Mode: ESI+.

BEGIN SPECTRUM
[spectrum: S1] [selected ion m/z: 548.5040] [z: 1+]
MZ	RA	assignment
475.416	100.00	C31H55O3+ loss of C4H11N
419.353	95.21	C27H47O3+
548.504	60.30	precursor
149.060	57.18	C9H9O2+
167.071	27.29	C9H11O3+
107.050	20.84
531.476	16.74	C35H63O3+ loss of NH3
163.112	9.06	C11H15O+
205.122	4.86	C13H17O2+
219.176	4.35	C15H23O+
END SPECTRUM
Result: Ion formula C35H66NO3+; adduct and structure open. Class: Fatty Acyls. Retention 496 s.

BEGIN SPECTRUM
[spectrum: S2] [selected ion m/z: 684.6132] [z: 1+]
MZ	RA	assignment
684.614	100.00	precursor
467.409	82.81	C29H55O4+
439.378	47.68	C27H51O4+
411.346	18.90	C25H47O4+
495.440	14.70	C31H59O4+
523.471	10.12	C33H63O4+
429.089	8.72
383.317	5.27	C23H43O4+
341.018	5.23
355.067	3.48
624.316	3.24
183.174	2.02
551.498	1.94
END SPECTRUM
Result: triacylglycerol; TG 38:0; C41H78O6; [M+NH4]+. Retention 550 s.

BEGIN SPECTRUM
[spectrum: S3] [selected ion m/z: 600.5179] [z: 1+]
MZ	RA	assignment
600.518	100.00	precursor
439.377	91.11	C27H51O4+
383.314	40.53	C23H43O4+
327.249	32.79
411.347	29.86	C25H47O4+
355.286	15.50	C21H39O4+
467.412	9.12
127.108	3.01
102.129	2.87
109.100	2.16
183.169	1.98
57.073	1.85
END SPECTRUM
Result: Level 3: TG 32:0 | C35H66O6 | [M+NH4]+. Only the total of carbons and double bonds is known. Retention 471 s.

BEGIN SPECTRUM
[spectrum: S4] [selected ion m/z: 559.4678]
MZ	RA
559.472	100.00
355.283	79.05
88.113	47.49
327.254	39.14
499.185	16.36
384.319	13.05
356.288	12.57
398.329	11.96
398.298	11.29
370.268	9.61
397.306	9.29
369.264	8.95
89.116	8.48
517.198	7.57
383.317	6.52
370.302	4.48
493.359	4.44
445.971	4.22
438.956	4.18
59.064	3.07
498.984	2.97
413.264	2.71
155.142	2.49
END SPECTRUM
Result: Unassigned. Retention 755 s.

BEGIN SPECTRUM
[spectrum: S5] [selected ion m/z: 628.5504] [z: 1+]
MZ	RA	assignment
628.550	100.00	precursor
467.410	49.46	C29H55O4+
439.376	25.63	C27H51O4+
355.284	23.74	C21H39O4+
411.349	15.70	C25H47O4+
383.316	12.08	C23H43O4+
327.256	9.47	C22H33NO+•
411.374	6.37
102.128	6.16
183.182	4.96
467.372	4.53
127.117	2.95
523.467	2.39
523.488	1.20
445.118	1.10
100.112	1.05
371.085	1.01
END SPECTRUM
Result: Ion formula C37H74NO6+; adduct and structure open. Class: Glycerolipids. Retention 505 s.

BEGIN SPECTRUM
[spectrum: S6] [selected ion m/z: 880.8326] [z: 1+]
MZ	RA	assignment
880.832	100.00	precursor
579.535	74.22	C37H71O4+
607.565	47.19	C39H75O4+
END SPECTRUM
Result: [M+NH4]+ of TG 52:0, C55H106O6 (rule-based lipid annotation). Retention 658 s.

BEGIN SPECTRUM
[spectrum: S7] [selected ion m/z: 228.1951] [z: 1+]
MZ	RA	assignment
228.196	100.00	precursor
175.149	45.39	C13H19+ loss of 2 H2O + NH3
95.086	36.74	C7H11+
193.158	30.20	C13H21O+ loss of H2O + NH3
211.168	29.59	C13H23O2+ loss of NH3
81.071	25.07	C6H9+
109.101	24.46	C8H13+
67.057	21.13
55.057	17.38
133.101	12.54	C10H13+ loss of C3H13NO2
151.150	10.85
149.132	10.78	C11H17+ loss of C2H9NO2
149.060	9.95
83.087	8.97
119.085	7.41	C9H11+
165.093	6.98
187.002	6.50
211.101	6.41
79.057	6.04
211.130	5.92
105.033	5.57
137.098	5.57
97.102	4.68
93.071	4.58	C7H9+
147.115	4.12
98.976	3.71
91.055	3.56	C7H7+
123.117	3.39	C9H15+
END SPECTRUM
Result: Ion formula C13H26NO2+; adduct and structure open. Class: Fatty Acyls. Retention 1112 s.

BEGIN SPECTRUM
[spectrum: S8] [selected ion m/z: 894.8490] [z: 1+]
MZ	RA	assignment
894.845	100.00	precursor
607.565	69.48	C39H75O4+
579.534	38.40	C37H71O4+
859.706	21.52
847.676	15.26
829.668	11.49
877.723	6.30
577.383	3.85
891.993	3.13
834.568	2.10
325.096	1.68
817.628	1.66
798.631	1.65
END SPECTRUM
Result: triacylglycerol; TG 53:0; C56H108O6; [M+NH4]+. Retention 675 s.

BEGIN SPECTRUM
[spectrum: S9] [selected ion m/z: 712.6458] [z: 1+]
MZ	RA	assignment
712.644	100.00	precursor
495.441	62.70	C31H59O4+
439.379	44.60	C27H51O4+
467.410	37.04	C29H55O4+
523.470	11.13	C33H63O4+
551.506	10.88	C35H67O4+
411.348	5.33	C25H47O4+
183.174	2.10
END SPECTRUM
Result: triacylglycerol; TG 40:0; C43H82O6; [M+NH4]+. Retention 571 s.

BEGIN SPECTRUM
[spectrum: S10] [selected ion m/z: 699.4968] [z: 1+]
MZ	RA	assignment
699.493	100.00	precursor
601.515	25.61	C37H70NaO4+ loss of H3PO4
579.535	18.66	C35H72NaO4+
639.212	1.37
309.130	1.27
429.238	0.82
120.966	0.79
END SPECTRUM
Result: C37H73NaO8P+; most likely C37H73O8P as [M+Na]+. No structure assigned. Class: Glycerophospholipids. Retention 1010 s.

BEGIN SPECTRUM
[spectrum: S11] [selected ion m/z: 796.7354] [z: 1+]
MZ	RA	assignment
796.737	100.00	precursor
523.471	72.17	C33H63O4+
551.503	29.64	C35H67O4+
537.486	17.36	C34H65O4+
745.504	7.90
509.465	2.98
763.518	2.90
579.538	2.46
565.512	2.02
747.467	1.64
END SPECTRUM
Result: Lipid: TG 46:0 (C49H94O6, [M+NH4]+). Retention 618 s.

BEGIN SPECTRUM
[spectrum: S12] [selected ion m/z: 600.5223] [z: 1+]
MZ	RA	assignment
600.519	100.00	precursor
439.380	84.77	C27H51O4+
411.346	53.71	C25H47O4+
327.252	35.03	C19H35O4+
383.314	29.64	C23H43O4+
102.129	13.50
467.408	7.70	C29H55O4+
355.279	5.59
540.278	4.14
88.117	3.62
355.302	3.36
437.974	2.80
END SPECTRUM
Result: Ion formula C35H70NO6+; adduct and structure open. Class: Glycerolipids. Retention 581 s.

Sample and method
Material: lipid standards
Run type: standard
Method: positive mode
Project: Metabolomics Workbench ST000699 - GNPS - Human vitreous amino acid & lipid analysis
